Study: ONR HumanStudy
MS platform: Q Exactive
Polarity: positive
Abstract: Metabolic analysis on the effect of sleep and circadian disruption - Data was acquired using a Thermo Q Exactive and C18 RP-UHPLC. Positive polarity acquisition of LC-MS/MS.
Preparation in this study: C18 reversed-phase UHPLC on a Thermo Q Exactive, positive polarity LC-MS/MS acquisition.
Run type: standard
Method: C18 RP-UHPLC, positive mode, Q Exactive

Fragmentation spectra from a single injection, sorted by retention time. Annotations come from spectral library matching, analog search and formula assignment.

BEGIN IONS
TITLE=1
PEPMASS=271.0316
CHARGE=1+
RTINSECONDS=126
68.0497 4
92.0494 12 C6H6N+ from *c1ccc(N)cc1
108.0444 29 C6H6NO+
109.0487 2
110.0612 3
116.0290 3
156.0114 100 C6H6NO2S+ from *S(=O)(=O)c1ccc(N)cc1
157.0149 6
158.0091 2 C6H8NS2+
271.0310 11 C9H11N4O2S2+ (precursor)
END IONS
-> Level 2: sulfamethizole | C9H10N4O2S2 | [M+H]+ | Nc1ccc(S(=O)(=O)Nc2nnc(C)s2)cc1

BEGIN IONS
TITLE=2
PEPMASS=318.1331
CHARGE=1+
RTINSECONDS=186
71.0087 2
163.1012 18
228.1037 5
251.1609 3
272.0907 61 C15H14NO4+ loss of C2H6O
273.0982 6
286.1471 5
290.1012 100 C15H16NO5+ loss of C2H4
291.1096 19 C15H17NO5+•
318.1331 67 C17H20NO5+ (precursor)
END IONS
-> C17H20NO5+; most likely C17H19NO5 as [M+H]+. No structure assigned. Confidence 0.88.

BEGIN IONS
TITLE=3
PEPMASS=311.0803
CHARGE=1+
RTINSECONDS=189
68.0501 3
84.9604 1
92.0494 10 C6H6N+
101.0603 1
108.0443 28 C6H6NO+
109.0487 1
110.0611 2
127.0515 1
154.0630 3
155.0689 5
156.0113 61 C6H6NO2S+
156.0767 68 C6H10N3O2+
157.0151 6
157.0804 5
173.0601 3
218.0233 11 C6H8N3O4S+ loss of C6H7N
230.0836 3
245.1030 17 C12H13N4O2+ loss of H2O2S
246.1090 3
248.9039 3
266.9124 1
311.0798 100 C12H15N4O4S+ (precursor)
END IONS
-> Putatively Sulfadimethoxine (C12H14N4O4S, [M+H]+): COc1cc(NS(=O)(=O)c2ccc(N)cc2)nc(OC)n1 Ambiguous: Sulfadoxine (COc1ncnc(NS(=O)(=O)c2ccc(N)cc2)c1OC) fits too.

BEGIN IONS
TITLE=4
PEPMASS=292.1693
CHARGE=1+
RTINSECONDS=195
58.0656 100 C3H8N+
59.0693 4
84.0809 6 C5H10N+
132.0665 1
160.0617 1
229.9971 1
276.1740 18
292.1689 16 C20H22NO+ (precursor)
END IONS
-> C20H22NO+; most likely C20H21NO as [M+H]+. No structure assigned. Confidence 0.83.
Candidates for C20H21NO [M+H]+, with the chance of each: Cotriptyline, CN(C)CC(=O)C=C1c2ccccc2CCc2ccccc21: 0.29 | none of these: 0.71

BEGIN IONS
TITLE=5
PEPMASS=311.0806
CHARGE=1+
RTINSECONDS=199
73.0290 5
84.9603 4
89.0601 3
92.0452 3
92.0504 13
101.0454 2
108.0456 34
155.0702 3
156.0113 71 C6H6NO2S+
156.0768 71 C6H10N3O2+
192.9127 5
218.0258 19
239.1509 3
245.1069 14
248.9028 6
266.9141 6
288.9312 4
311.0797 100 C12H15N4O4S+ (precursor)
END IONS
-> Putatively Sulfadimethoxine (C12H14N4O4S, [M+H]+): COc1cc(NS(=O)(=O)c2ccc(N)cc2)nc(OC)n1 The spectrum does not separate it from Sulfadoxine (COc1ncnc(NS(=O)(=O)c2ccc(N)cc2)c1OC).

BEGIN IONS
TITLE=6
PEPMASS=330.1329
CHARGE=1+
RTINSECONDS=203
265.9057 5
284.0625 5
284.0909 100 C16H14NO4+ loss of C2H6O
285.0991 19 C16H15NO4+•
285.8557 3
302.1013 44 C16H16NO5+ loss of C2H4
303.1100 11 C16H17NO5+•
308.8693 3
END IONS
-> C18H20NO5+; most likely C18H19NO5 as [M+H]+. No structure assigned. Confidence 0.98.

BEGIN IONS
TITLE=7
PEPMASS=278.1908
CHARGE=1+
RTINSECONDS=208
58.0655 4 C3H8N+ dimethyliminium
84.0808 10 C5H10N+
91.0541 38 C7H7+ benzyl/tropylium
92.0574 3
105.0698 32 C8H9+
106.0732 3
117.0698 29 C9H9+
118.0732 3
129.0698 3 C10H9+
155.0854 8 C12H11+
156.0888 2
178.0776 3
179.0854 3 C14H11+ loss of C6H13N
191.0855 15 C15H11+ loss of C5H13N
192.0894 3
193.1013 2 C15H13+ loss of C5H11N
204.0932 2
205.1010 6 C16H13+ from *C=C1c2ccccc2CCc2ccccc21
218.1088 6 C17H14+•
233.1322 42 C18H17+ loss of C2H7N
234.1354 10
278.1895 100 C20H24N+ (precursor)
END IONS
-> Amitriptyline, C20H23N, [M+H]+, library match (level 2). SMILES CN(C)CCC=C1c2ccccc2CCc2ccccc21

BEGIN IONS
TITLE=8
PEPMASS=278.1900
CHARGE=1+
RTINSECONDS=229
58.0655 4 C3H8N+
84.0808 10 C5H10N+
91.0541 38 C7H7+
92.0575 3
105.0698 31 C8H9+
117.0698 27 C9H9+
118.0733 3
129.0699 3 C10H9+
155.0854 9 C12H11+
178.0775 3
179.0854 3 C14H11+ loss of C6H13N
183.9120 3
191.0855 14 C15H11+ loss of C5H13N
192.0892 3
205.1010 6 C16H13+ loss of C4H11N
213.9226 20
218.1089 6 C17H14+•
231.9329 5
233.1322 41 C18H17+ loss of C2H7N
234.1355 10
236.9381 4
278.1895 100 C20H24N+ (precursor)
END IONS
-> Composition C20H24N+; not identified further. Confidence 1.00.
